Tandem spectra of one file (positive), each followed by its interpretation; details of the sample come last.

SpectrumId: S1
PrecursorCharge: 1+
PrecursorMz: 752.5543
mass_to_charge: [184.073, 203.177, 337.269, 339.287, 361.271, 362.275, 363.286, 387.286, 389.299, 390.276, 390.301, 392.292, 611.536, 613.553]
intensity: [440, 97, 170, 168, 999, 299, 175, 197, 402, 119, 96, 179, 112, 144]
annotation: ["C5H15NO4P+", "C15H23+", null, "C21H39O3+", "C23H37O3+", null, "C23H39O3+", "C25H39O3+", null, null, null, null, "C41H71O3+", "C41H73O3+"]
ID: Ion formula C43H79NO7P+; adduct and structure open. Class: Glycerophospholipids. Estimated probability 0.99. Elutes at 8.4 min.

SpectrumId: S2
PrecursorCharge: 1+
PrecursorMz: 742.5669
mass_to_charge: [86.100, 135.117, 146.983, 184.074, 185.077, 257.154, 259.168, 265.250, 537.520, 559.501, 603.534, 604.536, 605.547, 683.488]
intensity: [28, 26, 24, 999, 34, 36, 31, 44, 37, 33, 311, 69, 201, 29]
annotation: [null, null, null, null, null, null, null, "C18H33O+", null, null, "C39H71O4+", null, "C39H73O4+", null]
ID: Ion C42H81NO7P+, likely [M+H]+ of C42H80NO7P; structure open. Class: Glycerophospholipids. Estimated probability 0.90. Elutes at 8.5 min.

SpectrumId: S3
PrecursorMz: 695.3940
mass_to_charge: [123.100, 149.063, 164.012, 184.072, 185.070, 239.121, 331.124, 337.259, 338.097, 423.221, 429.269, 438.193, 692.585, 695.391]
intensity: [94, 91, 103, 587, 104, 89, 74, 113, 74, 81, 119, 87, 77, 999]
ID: No annotation. Elutes at 8.5 min.

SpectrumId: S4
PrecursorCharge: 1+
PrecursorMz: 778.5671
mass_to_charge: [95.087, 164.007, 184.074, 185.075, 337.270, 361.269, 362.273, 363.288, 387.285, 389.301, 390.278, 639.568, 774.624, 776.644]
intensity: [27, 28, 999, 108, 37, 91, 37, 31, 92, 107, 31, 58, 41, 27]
annotation: [null, null, null, null, null, null, null, null, "C25H39O3+", null, null, "C43H75O3+", null, null]
ID: Ion formula C45H81NO7P+; adduct and structure open. Class: Glycerophospholipids. Estimated probability 0.96. Elutes at 8.6 min.

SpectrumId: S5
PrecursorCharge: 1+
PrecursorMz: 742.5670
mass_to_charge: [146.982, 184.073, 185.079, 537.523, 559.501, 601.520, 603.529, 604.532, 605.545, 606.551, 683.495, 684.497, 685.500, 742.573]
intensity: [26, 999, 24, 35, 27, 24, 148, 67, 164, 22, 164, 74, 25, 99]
annotation: [null, "C5H15NO4P+", null, null, null, null, null, null, "C39H73O4+", null, "C39H72O7P+ loss of C3H9N", null, null, "C42H81NO7P+ precursor"]
ID: Ion C42H81NO7P+, likely [M+H]+ of C42H80NO7P; structure open. Class: Glycerophospholipids. Estimated probability 0.91. Elutes at 8.9 min.

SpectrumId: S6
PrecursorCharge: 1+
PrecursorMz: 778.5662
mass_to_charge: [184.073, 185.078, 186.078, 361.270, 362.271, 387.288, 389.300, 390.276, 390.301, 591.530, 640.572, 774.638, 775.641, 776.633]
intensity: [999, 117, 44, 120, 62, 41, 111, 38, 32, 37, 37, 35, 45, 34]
annotation: ["C5H15NO4P+", null, null, null, null, "C25H39O3+", null, null, null, null, null, null, null, null]
ID: Ion C45H81NO7P+, likely [M+H]+ of C45H80NO7P; structure open. Class: Glycerophospholipids. Estimated probability 0.92. Elutes at 9.2 min.

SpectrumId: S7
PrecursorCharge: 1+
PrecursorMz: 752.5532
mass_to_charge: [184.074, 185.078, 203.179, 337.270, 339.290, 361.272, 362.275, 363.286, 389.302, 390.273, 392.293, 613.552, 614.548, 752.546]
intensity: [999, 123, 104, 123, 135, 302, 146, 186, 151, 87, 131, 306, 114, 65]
annotation: [null, null, "C15H23+", null, "C21H39O3+", "C23H37O3+", null, "C23H39O3+", "C25H41O3+", "C20H41NO4P+", null, "C41H73O3+", "C40H72NO3+", null]
ID: Ion formula C43H79NO7P+; adduct and structure open. Class: Glycerophospholipids. Estimated probability 0.99. Elutes at 9.5 min.

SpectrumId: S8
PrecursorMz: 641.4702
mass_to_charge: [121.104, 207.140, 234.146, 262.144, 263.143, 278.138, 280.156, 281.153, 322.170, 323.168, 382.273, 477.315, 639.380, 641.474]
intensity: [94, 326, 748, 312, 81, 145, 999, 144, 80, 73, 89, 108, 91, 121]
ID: No confident match or formula. Elutes at 9.6 min.

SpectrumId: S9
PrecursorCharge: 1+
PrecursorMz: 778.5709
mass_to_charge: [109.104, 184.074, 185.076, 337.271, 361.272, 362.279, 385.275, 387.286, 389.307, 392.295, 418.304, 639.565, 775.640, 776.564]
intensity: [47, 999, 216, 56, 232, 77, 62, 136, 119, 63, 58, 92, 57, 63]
annotation: [null, null, null, "C21H37O3+", "C23H37O3+", "C19H41NO3P+", null, "C25H39O3+", null, "C27H38NO+", "C22H45NO4P+", null, null, null]
ID: Ion C45H81NO7P+, likely [M+H]+ of C45H80NO7P; structure open. Class: Glycerophospholipids. Estimated probability 0.93. Elutes at 9.6 min.

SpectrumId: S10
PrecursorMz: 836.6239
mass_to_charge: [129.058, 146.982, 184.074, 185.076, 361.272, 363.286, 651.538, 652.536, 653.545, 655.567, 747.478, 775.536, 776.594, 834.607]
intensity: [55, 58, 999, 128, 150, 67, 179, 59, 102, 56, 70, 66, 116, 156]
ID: No annotation. Elutes at 9.7 min.

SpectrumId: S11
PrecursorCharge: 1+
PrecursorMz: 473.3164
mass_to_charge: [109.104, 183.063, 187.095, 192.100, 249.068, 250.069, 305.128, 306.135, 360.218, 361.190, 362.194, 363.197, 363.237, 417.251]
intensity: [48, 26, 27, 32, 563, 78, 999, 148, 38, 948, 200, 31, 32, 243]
annotation: [null, null, null, null, null, null, "C17H22O3P+", null, null, "C21H30O3P+", null, null, null, null]
ID: Ion C29H46O3P+, likely [M+H]+ of C29H45O3P; structure open. Class: Benzene and substituted derivatives. Estimated probability 0.92. Elutes at 9.8 min.
Chance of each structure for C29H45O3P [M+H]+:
CC(C)(C)c1ccc(OP(C)(=O)Oc2ccc(C(C)(C)C)cc2C(C)(C)C)c(C(C)(C)C)c1: 25%
bis(2,4-ditert-butylphenyl) methyl phosphite, COP(Oc1ccc(C(C)(C)C)cc1C(C)(C)C)Oc1ccc(C(C)(C)C)cc1C(C)(C)C: 14%
Cc1cc(C(C)(C)C)c(OP(O)Oc2ccc(C(C)(C)C)cc2C(C)(C)C)c(C(C)(C)C)c1: 11%
none of these: 50%

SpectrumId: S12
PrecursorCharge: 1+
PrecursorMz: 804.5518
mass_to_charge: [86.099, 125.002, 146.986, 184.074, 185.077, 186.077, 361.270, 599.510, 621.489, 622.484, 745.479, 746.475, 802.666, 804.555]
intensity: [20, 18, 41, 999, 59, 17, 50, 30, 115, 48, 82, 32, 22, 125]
annotation: [null, null, null, "C5H15NO4P+", null, null, "C23H37O3+", null, null, null, "C43H70O8P+ loss of C3H9N", null, null, "C46H79NO8P+ precursor"]
ID: Lipid PC 38:7 (C46H78NO8P, [M+H]+); chains and positions are not fixed. Estimated probability 0.93. Elutes at 9.8 min.

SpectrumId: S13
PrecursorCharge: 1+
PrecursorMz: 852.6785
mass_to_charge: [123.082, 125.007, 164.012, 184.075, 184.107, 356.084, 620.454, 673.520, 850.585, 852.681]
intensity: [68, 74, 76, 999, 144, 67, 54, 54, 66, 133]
annotation: [null, null, null, "C12H10NO+", null, null, null, "C38H74O7P+", null, "C50H95NO7P+ precursor"]
ID: Lipid: PC O-42:4 (C50H94NO7P, [M+H]+). Only the total of carbons and double bonds is known. Elutes at 10.7 min.

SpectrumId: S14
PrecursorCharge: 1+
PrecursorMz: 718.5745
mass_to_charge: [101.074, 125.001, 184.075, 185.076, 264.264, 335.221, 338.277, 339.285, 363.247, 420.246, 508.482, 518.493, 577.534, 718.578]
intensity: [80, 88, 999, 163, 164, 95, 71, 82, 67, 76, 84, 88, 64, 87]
annotation: [null, null, "C12H10NO+", null, null, "C20H31O4+", null, null, null, "C20H39NO6P+", null, "C34H64NO2+", null, "C40H81NO7P+ precursor"]
ID: Lipid: PC O-32:1 (C40H80NO7P, [M+H]+). Elutes at 11.0 min.

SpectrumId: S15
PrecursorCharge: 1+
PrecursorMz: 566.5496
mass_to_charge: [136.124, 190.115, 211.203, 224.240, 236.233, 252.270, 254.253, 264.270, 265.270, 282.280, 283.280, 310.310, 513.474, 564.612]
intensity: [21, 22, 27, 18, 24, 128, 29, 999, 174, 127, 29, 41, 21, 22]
annotation: [null, null, null, null, null, null, null, "C18H34N+", null, "C18H36NO+", null, "C20H40NO+", null, null]
ID: [M+H]+ of Cer 18:1;O2/18:0, C36H71NO3 (rule-based lipid annotation). Elutes at 11.0 min.

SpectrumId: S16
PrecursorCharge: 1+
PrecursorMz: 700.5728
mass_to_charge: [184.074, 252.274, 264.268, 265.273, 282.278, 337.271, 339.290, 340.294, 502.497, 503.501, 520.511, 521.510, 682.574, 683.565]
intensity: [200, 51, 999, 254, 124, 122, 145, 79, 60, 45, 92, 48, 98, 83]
annotation: [null, null, "C18H34N+", null, "C18H36NO+", "C21H37O3+", "C21H39O3+", null, "C34H64NO+", null, "C34H66NO2+", "C38H65+", null, null]
ID: Head-group and chain ions give hexosylceramide: HexCer 18:1;O2/16:0, C40H77NO8, [M+H]+. Elutes at 11.1 min.

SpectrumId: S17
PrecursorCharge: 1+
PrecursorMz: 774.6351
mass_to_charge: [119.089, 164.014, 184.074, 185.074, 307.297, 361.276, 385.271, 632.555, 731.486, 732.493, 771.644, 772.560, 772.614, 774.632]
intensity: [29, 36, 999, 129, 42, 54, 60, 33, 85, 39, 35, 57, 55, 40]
annotation: [null, null, "C12H10NO+", null, "C21H39O+", null, null, null, null, null, null, null, null, "C44H89NO7P+ precursor"]
ID: Lipid: PC O-36:1 (C44H88NO7P, [M+H]+). Elutes at 11.5 min.

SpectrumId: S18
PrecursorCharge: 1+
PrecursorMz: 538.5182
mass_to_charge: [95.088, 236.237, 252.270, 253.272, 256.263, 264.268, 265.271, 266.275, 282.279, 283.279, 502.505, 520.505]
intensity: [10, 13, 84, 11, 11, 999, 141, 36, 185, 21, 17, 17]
annotation: [null, null, "C17H34N+", null, null, "C18H34N+", null, null, "C18H36NO+", null, null, null]
ID: [M+H]+ of Cer 18:1;O2/16:0, C34H67NO3 (rule-based lipid annotation). Double-bond positions are not determined. Elutes at 12.5 min.

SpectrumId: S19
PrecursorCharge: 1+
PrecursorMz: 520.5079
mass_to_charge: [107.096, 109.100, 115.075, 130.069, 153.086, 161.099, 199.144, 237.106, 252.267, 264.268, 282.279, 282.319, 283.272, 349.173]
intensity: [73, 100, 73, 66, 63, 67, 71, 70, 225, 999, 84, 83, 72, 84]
annotation: [null, "C8H13+", "C6H11O2+", null, null, null, null, null, "C17H34N+", "C18H34N+", "C18H36NO+", null, null, null]
ID: Lipid: Cer 18:1;O2/16:0 (C34H67NO3, [M+H-H2O]+). Elutes at 12.5 min.

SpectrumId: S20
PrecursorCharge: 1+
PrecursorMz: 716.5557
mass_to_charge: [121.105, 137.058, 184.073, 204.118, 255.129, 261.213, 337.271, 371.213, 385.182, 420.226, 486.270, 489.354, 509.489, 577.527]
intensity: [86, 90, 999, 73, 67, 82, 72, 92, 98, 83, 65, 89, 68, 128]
annotation: [null, "C8H9O2+", "C5H15NO4P+", null, null, null, "C21H37O3+", null, null, null, null, null, "C33H65O3+", "C34H74O4P+"]
ID: [M+H]+ of PC O-32:2, C40H78NO7P (rule-based lipid annotation). Elutes at 12.8 min.

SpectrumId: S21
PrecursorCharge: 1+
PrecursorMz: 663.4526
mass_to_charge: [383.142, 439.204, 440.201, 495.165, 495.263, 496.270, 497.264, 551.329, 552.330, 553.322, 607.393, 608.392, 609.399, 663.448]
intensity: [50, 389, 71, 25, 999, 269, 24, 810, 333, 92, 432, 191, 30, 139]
annotation: ["C22H24O4P+", "C26H32O4P+", null, null, "C30H40O4P+", null, null, "C34H48O4P+", null, null, "C38H56O4P+ loss of C4H8", null, null, "C42H64O4P+ precursor"]
ID: [M+H]+ of Tris(2,4-di-tert-butylphenyl)phosphate (C42H63O4P); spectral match. CC(C)(C)c1ccc(OP(=O)(Oc2ccc(C(C)(C)C)cc2C(C)(C)C)Oc2ccc(C(C)(C)C)cc2C(C)(C)C)c(C(C)(C)C)c1 A positional isomer or stereoisomer could give the same spectrum. Compound class: Organic acids and derivatives / Organic phosphoric acids and derivatives. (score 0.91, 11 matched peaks). Elutes at 12.9 min.

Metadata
Species: Homo sapiens
MS platform: maXis
Clinical group: cystic fibrosis
Extract: ethyl acetate and methanol
Method: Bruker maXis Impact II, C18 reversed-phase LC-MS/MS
Material: sputum
Title: Longitudinal CF Sputum Samples
Keywords: Cystic Fibrosis
Repository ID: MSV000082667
